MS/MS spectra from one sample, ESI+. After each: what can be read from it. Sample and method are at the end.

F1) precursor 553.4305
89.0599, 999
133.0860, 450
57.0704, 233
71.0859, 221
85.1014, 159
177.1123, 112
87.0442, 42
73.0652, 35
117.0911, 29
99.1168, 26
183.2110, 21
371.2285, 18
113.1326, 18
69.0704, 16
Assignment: Ion formula C29H61O9+; adduct and structure open. Class: Organooxygen compounds. Eluted at 6.0 min.
Annotated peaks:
- m/z 177.1123 C8H17O4+
- m/z 133.0860 C6H13O3+
- m/z 89.0599 C4H9O2+
- m/z 87.0442 C4H7O2+
- m/z 85.1014 C6H13+
- m/z 71.0859 C5H11+
- m/z 57.0704 C4H9+

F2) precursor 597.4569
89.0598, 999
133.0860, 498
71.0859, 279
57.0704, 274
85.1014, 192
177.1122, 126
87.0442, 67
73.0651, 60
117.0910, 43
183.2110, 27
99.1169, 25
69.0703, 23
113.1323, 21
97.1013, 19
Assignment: Ion formula C31H65O10+; adduct and structure open. Class: Organooxygen compounds. Eluted at 6.0 min.
Annotated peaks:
- m/z 177.1122 C8H17O4+
- m/z 133.0860 C6H13O3+
- m/z 117.0910 C6H13O2+
- m/z 89.0598 C4H9O2+
- m/z 87.0442 C4H7O2+
- m/z 85.1014 C6H13+
- m/z 73.0651 C4H9O+
- m/z 71.0859 C5H11+
- m/z 57.0704 C4H9+

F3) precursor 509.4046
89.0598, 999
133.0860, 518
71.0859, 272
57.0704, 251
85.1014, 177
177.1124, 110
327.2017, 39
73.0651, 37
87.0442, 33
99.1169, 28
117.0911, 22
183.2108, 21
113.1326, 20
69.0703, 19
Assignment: Ion C27H57O8+, likely [M+H]+ of C27H56O8; structure open. Class: Organooxygen compounds. Eluted at 6.0 min.
Annotated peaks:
- m/z 85.1014 C6H13+
- m/z 71.0859 C5H11+
- m/z 57.0704 C4H9+
Candidates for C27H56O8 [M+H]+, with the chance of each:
- CCCCCCCCCCCCCOCCOCCOCCOCCOCCOCCOCCO, p=0.30
- CC(C)CCCCCCCCCCOCCOCCOCCOCCOCCOCCOCCO, p=0.10
- something else, p=0.60

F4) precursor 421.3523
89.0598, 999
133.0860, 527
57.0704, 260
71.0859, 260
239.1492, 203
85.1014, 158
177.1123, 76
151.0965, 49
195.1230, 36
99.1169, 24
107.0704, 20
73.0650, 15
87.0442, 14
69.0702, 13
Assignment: Ion C23H49O6+, likely [M+H]+ of C23H48O6; structure open. Class: Organooxygen compounds. Eluted at 6.1 min.
Annotated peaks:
- m/z 239.1492 C10H23O6+
- m/z 151.0965 C6H15O4+
- m/z 85.1014 C6H13+
- m/z 71.0859 C5H11+
- m/z 57.0704 C4H9+
Candidates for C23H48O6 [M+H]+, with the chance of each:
- 2-[2-[2-[2-(2-tridecoxyethoxy)ethoxy]ethoxy]ethoxy]ethanol, CCCCCCCCCCCCCOCCOCCOCCOCCOCCO, p=0.48
- something else, p=0.52

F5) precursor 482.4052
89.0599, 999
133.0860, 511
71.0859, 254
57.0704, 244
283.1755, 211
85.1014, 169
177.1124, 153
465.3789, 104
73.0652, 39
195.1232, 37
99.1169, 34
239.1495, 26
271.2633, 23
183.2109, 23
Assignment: Ion C25H56NO7+, likely [M+NH4]+ of C25H52O7; structure open. Class: Organooxygen compounds. Eluted at 6.1 min.
Annotated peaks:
- m/z 465.3789 C25H53O7+ loss of NH3
- m/z 283.1755 C12H27O7+
- m/z 85.1014 C6H13+
- m/z 71.0859 C5H11+
- m/z 57.0704 C4H9+
Candidates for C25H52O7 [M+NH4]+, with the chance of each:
- CCCCCCCCCCCCCOCCOCCOCCOCCOCCOCCO, p=0.30
- CC(C)CCCCCCCCCCOCCOCCOCCOCCOCCOCCO, p=0.11
- something else, p=0.59

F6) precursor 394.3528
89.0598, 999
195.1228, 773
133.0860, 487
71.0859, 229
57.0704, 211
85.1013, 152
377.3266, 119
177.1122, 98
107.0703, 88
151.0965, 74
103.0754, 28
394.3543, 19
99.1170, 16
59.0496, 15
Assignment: Ion C21H48NO5+, likely [M+NH4]+ of C21H44O5; structure open. Class: Organooxygen compounds. Eluted at 6.2 min.
Annotated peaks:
- m/z 394.3543 C21H48NO5+ precursor
- m/z 377.3266 C21H45O5+ loss of NH3
- m/z 195.1228 C8H19O5+
- m/z 151.0965 C6H15O4+
- m/z 107.0703 C4H11O3+
- m/z 85.1013 C6H13+
- m/z 71.0859 C5H11+
- m/z 57.0704 C4H9+
Candidates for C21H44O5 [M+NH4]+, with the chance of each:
- 2-[2-[2-(2-tridecoxyethoxy)ethoxy]ethoxy]ethanol, CCCCCCCCCCCCCOCCOCCOCCOCCO, p=0.30
- 2-[2-[2-[2-(11-methyldodecoxy)ethoxy]ethoxy]ethoxy]ethanol, CC(C)CCCCCCCCCCOCCOCCOCCOCCO, p=0.05
- something else, p=0.65

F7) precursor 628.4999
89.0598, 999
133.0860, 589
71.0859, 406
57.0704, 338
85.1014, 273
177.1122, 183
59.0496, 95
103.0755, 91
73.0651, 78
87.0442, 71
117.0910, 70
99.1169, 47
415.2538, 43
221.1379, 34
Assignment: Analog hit: Polidocanol | CCCCCCCCCCCCOCCOCCOCCOCCOCCOCCOCCOCCOCCO | [M+NH4]+ | delta +28.0313 | +C2H4. So [M+NH4]+ of C32H66O10. Likely change: C2H4 more (chain two carbons longer, or two methyls). Eluted at 6.2 min.
Annotated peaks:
- m/z 415.2538 C18H39O10+
- m/z 221.1379 C10H21O5+
- m/z 177.1122 C8H17O4+
- m/z 133.0860 C6H13O3+
- m/z 117.0910 C6H13O2+
- m/z 99.1169 C7H15+
- m/z 89.0598 C4H9O2+
- m/z 87.0442 C4H7O2+
- m/z 85.1014 C6H13+
- m/z 73.0651 C4H9O+
- m/z 71.0859 C5H11+
- m/z 57.0704 C4H9+

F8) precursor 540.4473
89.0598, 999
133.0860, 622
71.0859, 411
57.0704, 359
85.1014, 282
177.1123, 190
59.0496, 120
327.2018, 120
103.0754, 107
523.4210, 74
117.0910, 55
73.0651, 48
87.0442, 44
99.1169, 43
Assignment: Ion C28H62NO8+, likely [M+NH4]+ of C28H58O8; structure open. Class: Organooxygen compounds. Eluted at 6.2 min.
Annotated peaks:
- m/z 523.4210 C28H59O8+ loss of NH3
- m/z 327.2018 C14H31O8+
- m/z 117.0910 C6H13O2+
- m/z 103.0754 C5H11O2+
- m/z 99.1169 C7H15+
- m/z 87.0442 C4H7O2+
- m/z 85.1014 C6H13+
- m/z 73.0651 C4H9O+
- m/z 71.0859 C5H11+
- m/z 59.0496 C3H7O+
- m/z 57.0704 C4H9+
Candidates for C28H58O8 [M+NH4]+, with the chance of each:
- CCCCCCCCCCCCCCOCCOCCOCCOCCOCCOCCOCCO, p=0.48
- something else, p=0.52

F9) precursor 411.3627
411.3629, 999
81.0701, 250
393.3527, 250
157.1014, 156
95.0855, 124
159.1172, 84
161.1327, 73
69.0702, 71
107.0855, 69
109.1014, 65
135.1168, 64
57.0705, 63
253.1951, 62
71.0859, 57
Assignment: Ion formula C29H47O+; adduct and structure open. Class: Steroids and steroid derivatives. Eluted at 6.4 min.
Annotated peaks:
- m/z 411.3629 C29H47O+ precursor
- m/z 393.3527 C29H45+ loss of H2O
- m/z 253.1951 C19H25+
- m/z 161.1327 C12H17+
- m/z 159.1172 C12H15+
- m/z 157.1014 C12H13+
- m/z 135.1168 C10H15+
- m/z 109.1014 C8H13+
- m/z 107.0855 C8H11+
- m/z 95.0855 C7H11+
- m/z 81.0701 C6H9+
- m/z 71.0859 C5H11+
- m/z 69.0702 C5H9+
- m/z 57.0705 C4H9+

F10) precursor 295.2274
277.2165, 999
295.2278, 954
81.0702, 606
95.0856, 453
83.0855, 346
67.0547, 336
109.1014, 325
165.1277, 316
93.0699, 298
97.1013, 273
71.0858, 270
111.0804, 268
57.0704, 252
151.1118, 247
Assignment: Ion formula C18H31O3+; adduct and structure open. Eluted at 6.5 min.
Annotated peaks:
- m/z 295.2278 C18H31O3+ precursor
- m/z 277.2165 C18H29O2+ loss of H2O
- m/z 165.1277 C11H17O+
- m/z 151.1118 C10H15O+
- m/z 111.0804 C7H11O+
- m/z 109.1014 C8H13+
- m/z 97.1013 C7H13+
- m/z 95.0856 C7H11+
- m/z 93.0699 C7H9+
- m/z 83.0855 C6H11+
- m/z 81.0702 C6H9+
- m/z 71.0858 C5H11+
- m/z 67.0547 C5H7+
- m/z 57.0704 C4H9+

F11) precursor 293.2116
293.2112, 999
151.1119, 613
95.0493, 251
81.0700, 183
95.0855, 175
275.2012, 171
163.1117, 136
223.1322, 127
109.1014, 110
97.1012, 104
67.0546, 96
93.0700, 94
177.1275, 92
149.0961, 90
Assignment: Ion formula C18H29O3+; adduct and structure open. Eluted at 6.6 min.
Annotated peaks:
- m/z 293.2112 C18H29O3+ precursor
- m/z 275.2012 C18H27O2+ loss of H2O
- m/z 223.1322 C13H19O3+ loss of C5H10
- m/z 177.1275 C12H17O+
- m/z 163.1117 C11H15O+
- m/z 151.1119 C10H15O+
- m/z 149.0961 C10H13O+
- m/z 109.1014 C8H13+
- m/z 97.1012 C7H13+
- m/z 95.0855 C7H11+
- m/z 95.0493 C6H7O+
- m/z 93.0700 C7H9+
- m/z 81.0700 C6H9+
- m/z 67.0546 C5H7+

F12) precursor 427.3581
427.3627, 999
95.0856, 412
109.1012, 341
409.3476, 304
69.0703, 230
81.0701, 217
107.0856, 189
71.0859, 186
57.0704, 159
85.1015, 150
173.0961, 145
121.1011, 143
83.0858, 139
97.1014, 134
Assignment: Not annotated. Eluted at 6.8 min.

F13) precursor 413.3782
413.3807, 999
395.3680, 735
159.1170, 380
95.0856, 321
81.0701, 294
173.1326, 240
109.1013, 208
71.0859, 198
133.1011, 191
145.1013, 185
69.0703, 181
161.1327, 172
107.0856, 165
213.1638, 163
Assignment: Unassigned. Eluted at 6.9 min.

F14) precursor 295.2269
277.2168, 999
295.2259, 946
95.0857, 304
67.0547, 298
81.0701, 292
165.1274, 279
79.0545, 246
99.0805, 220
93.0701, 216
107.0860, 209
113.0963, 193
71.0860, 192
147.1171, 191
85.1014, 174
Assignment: Ion formula C18H31O3+; adduct and structure open. Eluted at 7.3 min.
Annotated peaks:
- m/z 295.2259 C18H31O3+ precursor
- m/z 277.2168 C18H29O2+ loss of H2O
- m/z 165.1274 C11H17O+
- m/z 147.1171 C11H15+
- m/z 113.0963 C7H13O+
- m/z 107.0860 C8H11+
- m/z 99.0805 C6H11O+
- m/z 95.0857 C7H11+
- m/z 93.0701 C7H9+
- m/z 85.1014 C6H13+
- m/z 81.0701 C6H9+
- m/z 79.0545 C6H7+
- m/z 71.0860 C5H11+
- m/z 67.0547 C5H7+

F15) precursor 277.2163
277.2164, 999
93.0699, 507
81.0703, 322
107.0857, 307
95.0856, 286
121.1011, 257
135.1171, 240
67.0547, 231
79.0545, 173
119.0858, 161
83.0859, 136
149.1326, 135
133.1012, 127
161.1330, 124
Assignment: Ion formula C18H29O2+; adduct and structure open. Possibly an in-source product of F14. Eluted at 7.3 min.
Annotated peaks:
- m/z 277.2164 C18H29O2+ precursor
- m/z 161.1330 C12H17+
- m/z 149.1326 C11H17+
- m/z 135.1171 C10H15+
- m/z 133.1012 C10H13+
- m/z 121.1011 C9H13+
- m/z 119.0858 C9H11+
- m/z 107.0857 C8H11+
- m/z 95.0856 C7H11+
- m/z 93.0699 C7H9+
- m/z 83.0859 C6H11+
- m/z 81.0703 C6H9+
- m/z 79.0545 C6H7+
- m/z 67.0547 C5H7+

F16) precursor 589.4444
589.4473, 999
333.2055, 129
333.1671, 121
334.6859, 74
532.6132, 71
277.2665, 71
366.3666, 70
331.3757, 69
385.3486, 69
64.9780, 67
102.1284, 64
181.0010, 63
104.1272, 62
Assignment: Not annotated. Eluted at 7.4 min.

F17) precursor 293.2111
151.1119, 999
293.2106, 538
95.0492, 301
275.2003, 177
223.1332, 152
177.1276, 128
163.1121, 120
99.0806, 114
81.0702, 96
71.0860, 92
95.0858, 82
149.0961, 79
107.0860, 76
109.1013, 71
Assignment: Ion formula C18H29O3+; adduct and structure open. Eluted at 7.4 min.
Annotated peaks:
- m/z 293.2106 C18H29O3+ precursor
- m/z 275.2003 C18H27O2+ loss of H2O
- m/z 223.1332 C13H19O3+ loss of C5H10
- m/z 177.1276 C12H17O+
- m/z 163.1121 C11H15O+
- m/z 151.1119 C10H15O+
- m/z 149.0961 C10H13O+
- m/z 109.1013 C8H13+
- m/z 107.0860 C8H11+
- m/z 99.0806 C6H11O+
- m/z 95.0858 C7H11+
- m/z 95.0492 C6H7O+
- m/z 81.0702 C6H9+
- m/z 71.0860 C5H11+

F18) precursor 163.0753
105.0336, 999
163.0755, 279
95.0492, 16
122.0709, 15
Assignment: Ion C10H11O2+, likely [M+H]+ of C10H10O2; structure open. Eluted at 8.6 min.
Annotated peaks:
- m/z 163.0755 C10H11O2+ precursor
- m/z 105.0336 C7H5O+ loss of C3H6O
Candidates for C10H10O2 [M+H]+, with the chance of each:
- Allyl benzoate, C=CCOC(=O)c1ccccc1, p=0.37
- Benzoylacetone, CC(=O)CC(=O)c1ccccc1, p=0.18
- 1-(7-methoxycyclohepta-1,3,4,6-tetraen-1-yl)ethanone, COC1=CC=C=CC=C1C(C)=O, p=0.14
- something else, p=0.31

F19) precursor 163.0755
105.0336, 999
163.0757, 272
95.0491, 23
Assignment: Ion C10H11O2+, likely [M+H]+ of C10H10O2; structure open. Eluted at 8.8 min.
Annotated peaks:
- m/z 163.0757 C10H11O2+ precursor
- m/z 105.0336 C7H5O+ loss of C3H6O
Candidates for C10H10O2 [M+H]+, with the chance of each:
- Allyl benzoate, C=CCOC(=O)c1ccccc1, p=0.36
- Benzoylacetone, CC(=O)CC(=O)c1ccccc1, p=0.21
- 1-(7-methoxycyclohepta-1,3,4,6-tetraen-1-yl)ethanone, COC1=CC=C=CC=C1C(C)=O, p=0.14
- something else, p=0.29

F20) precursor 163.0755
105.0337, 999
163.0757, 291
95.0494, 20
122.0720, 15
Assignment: Ion C10H11O2+, likely [M+H]+ of C10H10O2; structure open. Eluted at 9.1 min.
Annotated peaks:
- m/z 163.0757 C10H11O2+ precursor
- m/z 105.0337 C7H5O+ loss of C3H6O
Candidates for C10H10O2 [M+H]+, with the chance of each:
- Allyl benzoate, C=CCOC(=O)c1ccccc1, p=0.37
- Benzoylacetone, CC(=O)CC(=O)c1ccccc1, p=0.20
- 1-(7-methoxycyclohepta-1,3,4,6-tetraen-1-yl)ethanone, COC1=CC=C=CC=C1C(C)=O, p=0.13
- something else, p=0.30

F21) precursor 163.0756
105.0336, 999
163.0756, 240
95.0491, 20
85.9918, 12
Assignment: Ion C10H11O2+, likely [M+H]+ of C10H10O2; structure open. Eluted at 9.4 min.
Annotated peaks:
- m/z 163.0756 C10H11O2+ precursor
- m/z 105.0336 C7H5O+ loss of C3H6O
Candidates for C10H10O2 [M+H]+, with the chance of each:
- Allyl benzoate, C=CCOC(=O)c1ccccc1, p=0.37
- Benzoylacetone, CC(=O)CC(=O)c1ccccc1, p=0.20
- 1-(7-methoxycyclohepta-1,3,4,6-tetraen-1-yl)ethanone, COC1=CC=C=CC=C1C(C)=O, p=0.11
- something else, p=0.32

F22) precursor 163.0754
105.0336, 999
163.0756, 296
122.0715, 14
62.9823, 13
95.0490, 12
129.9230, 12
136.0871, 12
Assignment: Ion C10H11O2+, likely [M+H]+ of C10H10O2; structure open. Eluted at 9.6 min.
Annotated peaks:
- m/z 163.0756 C10H11O2+ precursor
- m/z 105.0336 C7H5O+ loss of C3H6O
Candidates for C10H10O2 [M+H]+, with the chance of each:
- Benzoylacetone, CC(=O)CC(=O)c1ccccc1, p=0.44
- Allyl benzoate, C=CCOC(=O)c1ccccc1, p=0.14
- 1-(7-methoxycyclohepta-1,3,4,6-tetraen-1-yl)ethanone, COC1=CC=C=CC=C1C(C)=O, p=0.05
- something else, p=0.37

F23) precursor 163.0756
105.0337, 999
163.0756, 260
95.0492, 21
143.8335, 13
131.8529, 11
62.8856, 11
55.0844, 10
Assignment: Ion C10H11O2+, likely [M+H]+ of C10H10O2; structure open. Eluted at 10.1 min.
Annotated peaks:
- m/z 163.0756 C10H11O2+ precursor
- m/z 105.0337 C7H5O+ loss of C3H6O
Candidates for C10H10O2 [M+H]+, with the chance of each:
- Benzoylacetone, CC(=O)CC(=O)c1ccccc1, p=0.44
- Allyl benzoate, C=CCOC(=O)c1ccccc1, p=0.12
- 1-(7-methoxycyclohepta-1,3,4,6-tetraen-1-yl)ethanone, COC1=CC=C=CC=C1C(C)=O, p=0.04
- something else, p=0.40

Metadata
Source: Homo sapiens
MS platform: Q Exactive
Study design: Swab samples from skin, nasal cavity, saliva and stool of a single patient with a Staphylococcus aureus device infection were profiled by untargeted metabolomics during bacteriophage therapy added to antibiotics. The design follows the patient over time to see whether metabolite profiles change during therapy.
Extract: methanol-water (4:1)
Clinical group: Staphylococcus aureus device infection
Treatment: bacteriophage therapy with antibiotics
Time: day 16
Material: saliva swab
Method: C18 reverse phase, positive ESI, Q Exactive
Dataset: Bacteriophage
